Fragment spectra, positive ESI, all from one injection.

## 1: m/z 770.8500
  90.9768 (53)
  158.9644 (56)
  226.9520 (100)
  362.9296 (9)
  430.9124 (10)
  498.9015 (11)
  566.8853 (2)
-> No annotation. Eluted at 702 s.

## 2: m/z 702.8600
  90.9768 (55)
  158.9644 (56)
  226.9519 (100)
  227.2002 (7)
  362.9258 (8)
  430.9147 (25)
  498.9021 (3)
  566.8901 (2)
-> No confident match or formula. Eluted at 703 s.

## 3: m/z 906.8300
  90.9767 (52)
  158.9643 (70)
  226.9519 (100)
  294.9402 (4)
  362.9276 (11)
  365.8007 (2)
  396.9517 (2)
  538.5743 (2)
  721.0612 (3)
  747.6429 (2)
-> Unassigned. Eluted at 708 s.

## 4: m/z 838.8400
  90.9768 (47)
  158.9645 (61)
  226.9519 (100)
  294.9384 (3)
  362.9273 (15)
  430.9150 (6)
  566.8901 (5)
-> Unknown. Eluted at 708 s.

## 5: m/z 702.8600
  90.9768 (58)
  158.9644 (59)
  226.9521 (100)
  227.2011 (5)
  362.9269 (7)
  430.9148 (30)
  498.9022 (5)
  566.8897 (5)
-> Unknown. Eluted at 710 s.

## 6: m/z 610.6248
  57.0706 (5) <C4H9+>
  65.9401 (4)
  173.9504 (5)
  215.9639 (4)
  218.0714 (4)
  255.2330 (18) <C16H31O2+>
  281.2957 (6) <C18H37N2+>
  282.2794 (34) <C18H36NO+>
  283.2633 (100) <C18H35O2+>
  299.3043 (15) <C18H39N2O+>
  309.3268 (9) <C20H41N2+>
  310.3103 (33) <C20H40NO+>
  311.2940 (17) <C20H39O2+>
  430.3865 (5)
  479.2449 (4)
  510.7727 (4)
  565.5701 (34) <C36H73N2O2+ (loss of C2H7N)>
-> Composition C38H80N3O2+; not identified further. This ion alone may not settle the call. Estimated probability 0.95. Eluted at 711 s.

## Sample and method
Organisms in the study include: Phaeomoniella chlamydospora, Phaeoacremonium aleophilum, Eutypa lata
MS platform: Q Exactive
Sample: material: fungal culture extract
Study: Fungal Siderophores
